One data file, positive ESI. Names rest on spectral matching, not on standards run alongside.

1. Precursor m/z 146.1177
> mass:58.0655, ab:95, label:C3H8N+ (loss of C4H8O2)
> mass:60.0812, ab:291, label:C3H10N+ (loss of C4H6O2)
> mass:72.0810, ab:911, label:C4H10N+ (loss of C3H6O2)
> mass:84.0444, ab:332, label:C4H6NO+ (loss of C3H10O)
> mass:84.0808, ab:281, label:C5H10N+ (loss of C2H6O2)
> mass:86.0600, ab:999, label:C4H8NO+ (loss of C3H8O)
> mass:86.0965, ab:327, label:C5H12N+ (loss of C2H4O2)
> mass:87.0440, ab:545, label:C4H7O2+ (loss of C3H9N)
> mass:87.0634, ab:74
> mass:100.1121, ab:329, label:C6H14N+ (loss of CH2O2)
> mass:102.0550, ab:123, label:C4H8NO2+ (loss of C3H8)
> mass:112.1121, ab:215
> mass:128.0709, ab:114
> mass:128.1072, ab:122, label:C7H14NO+ (loss of H2O)
> mass:129.1387, ab:118
> mass:130.0501, ab:149
> mass:130.0865, ab:147, label:C6H12NO2+ (loss of CH4)
> mass:146.1176, ab:732, label:precursor
Assignment: The ion is C7H16NO2+. Confidence 1.00. Retention time: 26 s.

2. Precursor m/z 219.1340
> mass:60.0448, ab:999, label:C2H6NO+ (loss of C7H13NO3)
> mass:86.0964, ab:630, label:C5H12N+ (loss of C4H7NO4)
> mass:87.0553, ab:61, label:C3H7N2O+ (loss of C6H12O3)
> mass:90.9766, ab:52
> mass:95.0603, ab:124
> mass:118.0863, ab:52
> mass:132.1021, ab:921, label:C6H14NO2+ (loss of C3H5NO2)
> mass:133.1055, ab:70
> mass:142.1229, ab:120
> mass:173.1286, ab:630, label:C8H17N2O2+ (loss of CH2O2)
> mass:174.1320, ab:72
> mass:176.1183, ab:164
> mass:201.1237, ab:99, label:C9H17N2O3+ (loss of H2O)
> mass:219.1339, ab:210, label:precursor
Assignment: [M+H]+ of Serylleucine (C9H18N2O4); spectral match. CC(C)CC(NC(=O)C(N)CO)C(=O)O The isomer Ser-Ile (CCC(C)C(NC(=O)C(N)CO)C(=O)O) fits about as well. Belongs to Carboxylic acids and derivatives. Retention time: 32 s.

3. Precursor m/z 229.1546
> mass:58.0656, ab:13, label:C3H8N+ (loss of C8H13NO3)
> mass:60.0811, ab:26, label:C3H10N+ (loss of C8H11NO3)
> mass:70.0654, ab:77, label:C4H8N+ (loss of C7H13NO3)
> mass:72.0811, ab:16, label:C4H10N+ (loss of C7H11NO3)
> mass:84.0445, ab:9, label:C4H6NO+ (loss of C7H15NO2)
> mass:84.0808, ab:54, label:C5H10N+ (loss of C6H11NO3)
> mass:84.9597, ab:10
> mass:86.0601, ab:11, label:C4H8NO+ (loss of C7H13NO2)
> mass:86.0964, ab:13, label:C5H12N+ (loss of C6H9NO3)
> mass:114.0663, ab:39
> mass:124.0760, ab:20, label:C7H10NO+ (loss of C4H11NO2)
> mass:128.1070, ab:21, label:C7H14NO+ (loss of C4H7NO2)
> mass:142.0864, ab:127, label:C7H12NO2+ (loss of C4H9NO)
> mass:143.0898, ab:13
> mass:170.0813, ab:15, label:C8H12NO3+ (loss of C3H9N)
> mass:171.1492, ab:10, label:C9H19N2O+ (loss of C2H2O2)
> mass:181.1338, ab:10, label:C10H17N2O+ (loss of CH4O2)
> mass:229.1545, ab:999, label:precursor
Assignment: The ion is C11H21N2O3+. Confidence 0.98. Retention time: 28 s.
Chance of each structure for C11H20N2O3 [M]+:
  Tmap, CC(C(=O)N1CCCC1C(=O)[O-])[N+](C)(C)C, p=20%
  something else, p=80%

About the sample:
Species: Homo sapiens
Mass spectrometer: Q Exactive
Material: stool
Clinical group: schizophrenia
Method: positive mode, Q Exactive
Dataset: Schizophrenia and aging study
Accession: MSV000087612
